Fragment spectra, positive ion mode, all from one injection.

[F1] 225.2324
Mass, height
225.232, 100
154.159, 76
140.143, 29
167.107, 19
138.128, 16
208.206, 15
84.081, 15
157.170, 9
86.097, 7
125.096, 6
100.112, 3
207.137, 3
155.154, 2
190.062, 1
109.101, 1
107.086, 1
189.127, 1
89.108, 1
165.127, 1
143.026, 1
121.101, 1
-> Ion C14H29N2+, likely [M+H]+ of C14H28N2; structure open. (p = 0.94). Eluted at 8.5 min.

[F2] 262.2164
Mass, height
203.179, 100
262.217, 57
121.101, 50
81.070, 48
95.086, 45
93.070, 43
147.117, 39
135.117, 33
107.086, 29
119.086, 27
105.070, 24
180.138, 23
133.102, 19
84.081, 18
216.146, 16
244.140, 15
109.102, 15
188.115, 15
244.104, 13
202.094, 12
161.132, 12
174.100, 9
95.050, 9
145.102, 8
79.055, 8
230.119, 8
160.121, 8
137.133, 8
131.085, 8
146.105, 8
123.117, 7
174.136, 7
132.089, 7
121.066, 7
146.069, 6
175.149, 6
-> The ion is C17H28NO+. (p = 0.98). Eluted at 8.6 min.

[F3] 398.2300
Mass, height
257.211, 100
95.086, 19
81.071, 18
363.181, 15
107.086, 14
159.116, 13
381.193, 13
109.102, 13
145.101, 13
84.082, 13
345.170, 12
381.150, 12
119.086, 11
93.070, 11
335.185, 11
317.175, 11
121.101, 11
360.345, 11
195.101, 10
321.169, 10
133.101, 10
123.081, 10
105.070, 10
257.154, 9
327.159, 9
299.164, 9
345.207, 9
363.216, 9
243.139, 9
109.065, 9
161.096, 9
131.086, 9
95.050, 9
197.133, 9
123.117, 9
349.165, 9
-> lysophosphatidylethanolamine; LPE 12:0; C17H36NO7P; [M+H]+. The spectrum gives chain length, not branching or attachment site. Eluted at 8.8 min.

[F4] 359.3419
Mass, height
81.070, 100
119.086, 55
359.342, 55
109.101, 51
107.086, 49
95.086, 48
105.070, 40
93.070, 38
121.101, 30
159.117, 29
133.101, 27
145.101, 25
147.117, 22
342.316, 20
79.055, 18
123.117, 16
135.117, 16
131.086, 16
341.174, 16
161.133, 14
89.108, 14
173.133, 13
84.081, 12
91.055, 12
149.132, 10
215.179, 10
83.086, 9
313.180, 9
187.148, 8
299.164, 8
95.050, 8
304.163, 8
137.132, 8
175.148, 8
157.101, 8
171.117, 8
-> Ion C24H43N2+, likely [M+H]+ of C24H42N2; structure open. (p = 0.79). Eluted at 8.8 min.

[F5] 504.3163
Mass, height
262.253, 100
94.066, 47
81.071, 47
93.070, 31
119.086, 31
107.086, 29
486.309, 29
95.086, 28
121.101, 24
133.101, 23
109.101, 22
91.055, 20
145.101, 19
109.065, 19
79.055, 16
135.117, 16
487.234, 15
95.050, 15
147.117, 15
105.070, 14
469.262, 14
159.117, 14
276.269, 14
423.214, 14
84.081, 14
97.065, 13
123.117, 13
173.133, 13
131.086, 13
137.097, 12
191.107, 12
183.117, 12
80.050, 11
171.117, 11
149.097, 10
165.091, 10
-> Ion formula probably C25H46NO9+. (p = 0.80). Eluted at 8.9 min.

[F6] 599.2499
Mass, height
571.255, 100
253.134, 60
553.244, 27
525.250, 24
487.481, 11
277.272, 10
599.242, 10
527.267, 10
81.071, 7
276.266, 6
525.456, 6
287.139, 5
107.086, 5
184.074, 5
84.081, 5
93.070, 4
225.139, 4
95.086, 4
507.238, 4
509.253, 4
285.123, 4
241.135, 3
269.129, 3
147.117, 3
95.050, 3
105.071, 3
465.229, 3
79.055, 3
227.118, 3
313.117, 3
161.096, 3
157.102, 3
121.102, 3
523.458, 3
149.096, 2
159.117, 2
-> The ion is C33H35N4O7+. Class: Tetrapyrroles and derivatives. (p = 0.97). Eluted at 9.0 min.

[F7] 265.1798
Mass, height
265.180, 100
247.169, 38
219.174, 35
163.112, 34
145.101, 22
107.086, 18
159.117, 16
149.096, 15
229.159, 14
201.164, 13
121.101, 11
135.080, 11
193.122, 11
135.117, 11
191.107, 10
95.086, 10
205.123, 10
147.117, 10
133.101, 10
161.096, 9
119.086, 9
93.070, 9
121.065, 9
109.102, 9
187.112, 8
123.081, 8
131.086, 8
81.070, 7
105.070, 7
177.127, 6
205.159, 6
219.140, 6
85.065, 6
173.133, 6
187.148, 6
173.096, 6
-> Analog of Damsin (C=C1C(=O)OC2C1CCC(C)C1CCC(=O)C12C); mass difference +16.0313, +CH4. So [M+H]+ of C16H24O3. The link is tentative. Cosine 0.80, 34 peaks. Eluted at 9.0 min.

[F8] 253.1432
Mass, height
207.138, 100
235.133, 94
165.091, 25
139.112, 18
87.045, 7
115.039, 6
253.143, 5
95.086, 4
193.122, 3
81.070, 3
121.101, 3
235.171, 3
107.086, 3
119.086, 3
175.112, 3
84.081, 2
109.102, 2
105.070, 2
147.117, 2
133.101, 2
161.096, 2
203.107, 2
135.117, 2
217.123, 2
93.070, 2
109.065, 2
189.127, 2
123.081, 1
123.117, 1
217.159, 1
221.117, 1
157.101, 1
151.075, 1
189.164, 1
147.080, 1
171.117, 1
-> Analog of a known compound (CC(C(=O)O)=C1CCC2(C)CCC(O)C(C)C2C1=O); mass difference -14.0157, -CH2. So [M+H]+ of C14H20O4. The link is tentative. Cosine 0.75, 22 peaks. Eluted at 9.1 min.

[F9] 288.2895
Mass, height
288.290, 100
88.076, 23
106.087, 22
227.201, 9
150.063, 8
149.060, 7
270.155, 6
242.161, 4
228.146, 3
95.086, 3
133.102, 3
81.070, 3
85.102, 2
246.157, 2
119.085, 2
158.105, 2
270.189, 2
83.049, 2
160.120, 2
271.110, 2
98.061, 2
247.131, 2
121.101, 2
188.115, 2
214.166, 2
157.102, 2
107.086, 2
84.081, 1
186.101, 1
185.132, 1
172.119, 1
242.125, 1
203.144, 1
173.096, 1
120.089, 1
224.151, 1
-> The ion is C17H38NO2+. (p = 1.00). Eluted at 9.2 min.

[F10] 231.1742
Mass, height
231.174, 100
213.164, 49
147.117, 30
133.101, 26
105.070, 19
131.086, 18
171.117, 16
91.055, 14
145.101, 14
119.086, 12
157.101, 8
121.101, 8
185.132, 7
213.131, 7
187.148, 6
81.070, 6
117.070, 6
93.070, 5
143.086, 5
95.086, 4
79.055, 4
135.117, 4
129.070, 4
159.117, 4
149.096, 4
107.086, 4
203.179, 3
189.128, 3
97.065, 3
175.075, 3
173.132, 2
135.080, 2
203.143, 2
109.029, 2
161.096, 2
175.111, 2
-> The ion is C16H23O+. (p = 1.00). Eluted at 9.3 min.

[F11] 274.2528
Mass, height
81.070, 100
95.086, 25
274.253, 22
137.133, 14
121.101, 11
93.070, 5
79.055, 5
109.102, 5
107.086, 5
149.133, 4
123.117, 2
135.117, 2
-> The ion is C19H32N+. (p = 1.00). Eluted at 9.4 min.

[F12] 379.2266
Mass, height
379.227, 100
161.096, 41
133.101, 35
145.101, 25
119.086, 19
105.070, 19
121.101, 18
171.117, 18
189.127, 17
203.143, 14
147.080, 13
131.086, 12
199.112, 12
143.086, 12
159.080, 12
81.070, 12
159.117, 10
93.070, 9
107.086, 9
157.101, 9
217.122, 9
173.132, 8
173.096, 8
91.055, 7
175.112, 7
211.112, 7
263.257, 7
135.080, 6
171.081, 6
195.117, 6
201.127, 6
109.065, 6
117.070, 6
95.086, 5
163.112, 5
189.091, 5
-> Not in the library, but it fragments like 4-Androsten-11beta-ol-3,17-dione (CC12CC(O)C3C(CCC4=CC(=O)CCC43C)C1CCC2=O) offset by +76.0313 = +C6H4. Ion C25H31O3+, neutral C25H30O3. The formula is firmer than the structure. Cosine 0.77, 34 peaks. Eluted at 9.4 min.

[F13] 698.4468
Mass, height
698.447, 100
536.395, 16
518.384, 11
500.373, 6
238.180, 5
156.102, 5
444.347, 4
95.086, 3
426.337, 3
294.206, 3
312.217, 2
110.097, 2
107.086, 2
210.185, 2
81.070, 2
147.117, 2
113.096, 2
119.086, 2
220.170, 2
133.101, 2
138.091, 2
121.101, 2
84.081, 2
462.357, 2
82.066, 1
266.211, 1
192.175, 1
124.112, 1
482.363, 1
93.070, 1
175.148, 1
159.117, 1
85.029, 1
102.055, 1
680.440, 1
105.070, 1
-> Ion formula probably C37H64NO11+. (p = 0.88). Eluted at 9.4 min.

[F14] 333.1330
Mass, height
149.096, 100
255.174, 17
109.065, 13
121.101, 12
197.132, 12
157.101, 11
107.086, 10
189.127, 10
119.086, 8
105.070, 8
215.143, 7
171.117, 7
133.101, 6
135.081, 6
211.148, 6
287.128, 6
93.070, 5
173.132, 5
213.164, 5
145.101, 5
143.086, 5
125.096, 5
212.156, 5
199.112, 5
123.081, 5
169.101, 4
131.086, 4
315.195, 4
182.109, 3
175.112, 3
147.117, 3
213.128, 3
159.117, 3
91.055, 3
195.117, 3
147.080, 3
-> Ion C18H21O6+, likely [M+H]+ of C18H20O6; structure open. (p = 0.83). Eluted at 9.5 min.

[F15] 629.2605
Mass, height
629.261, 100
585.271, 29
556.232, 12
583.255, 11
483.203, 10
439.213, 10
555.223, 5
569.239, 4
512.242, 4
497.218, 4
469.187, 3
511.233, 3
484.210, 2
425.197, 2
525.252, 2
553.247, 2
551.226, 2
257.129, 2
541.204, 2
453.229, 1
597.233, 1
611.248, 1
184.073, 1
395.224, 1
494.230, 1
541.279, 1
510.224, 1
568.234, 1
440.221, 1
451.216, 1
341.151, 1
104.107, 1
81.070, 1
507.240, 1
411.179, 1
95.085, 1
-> Ion C34H37N4O8+, likely [M+H]+ of C34H36N4O8; structure open. Class: Tetrapyrroles and derivatives. (p = 0.97). Eluted at 9.5 min.

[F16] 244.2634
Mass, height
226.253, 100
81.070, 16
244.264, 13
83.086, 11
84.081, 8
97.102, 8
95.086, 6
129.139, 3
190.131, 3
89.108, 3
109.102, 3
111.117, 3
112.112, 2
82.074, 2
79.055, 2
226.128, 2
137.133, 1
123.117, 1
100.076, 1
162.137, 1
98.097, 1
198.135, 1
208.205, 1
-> The ion is C15H34NO+. (p = 1.00). Eluted at 9.6 min.

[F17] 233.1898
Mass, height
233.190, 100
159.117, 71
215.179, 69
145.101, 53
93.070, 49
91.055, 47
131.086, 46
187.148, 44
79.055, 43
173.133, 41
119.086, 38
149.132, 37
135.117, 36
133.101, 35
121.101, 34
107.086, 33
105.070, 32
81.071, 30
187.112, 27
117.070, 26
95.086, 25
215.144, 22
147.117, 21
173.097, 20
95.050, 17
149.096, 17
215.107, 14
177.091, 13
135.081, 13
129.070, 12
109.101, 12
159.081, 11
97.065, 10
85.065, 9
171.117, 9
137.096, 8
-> The ion is C16H25O+. (p = 1.00). Eluted at 9.6 min.

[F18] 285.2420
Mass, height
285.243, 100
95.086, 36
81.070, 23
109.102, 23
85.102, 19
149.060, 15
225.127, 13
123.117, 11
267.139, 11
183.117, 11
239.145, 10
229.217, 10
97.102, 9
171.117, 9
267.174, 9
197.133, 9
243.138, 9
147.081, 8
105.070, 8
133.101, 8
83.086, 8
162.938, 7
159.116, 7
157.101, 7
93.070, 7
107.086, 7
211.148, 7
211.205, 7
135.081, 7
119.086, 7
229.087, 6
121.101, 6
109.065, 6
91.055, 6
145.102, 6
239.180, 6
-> The ion is C17H33O3+. (p = 1.00). Eluted at 9.7 min.

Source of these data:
Source given for the study: environmental samples
Mass spectrometer: Q Exactive
Study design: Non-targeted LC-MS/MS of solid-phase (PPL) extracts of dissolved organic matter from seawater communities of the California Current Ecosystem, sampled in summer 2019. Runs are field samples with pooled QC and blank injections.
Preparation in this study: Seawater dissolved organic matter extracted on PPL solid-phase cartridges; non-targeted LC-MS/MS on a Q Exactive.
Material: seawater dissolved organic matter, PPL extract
Extract: PPL solid-phase extraction
Setting: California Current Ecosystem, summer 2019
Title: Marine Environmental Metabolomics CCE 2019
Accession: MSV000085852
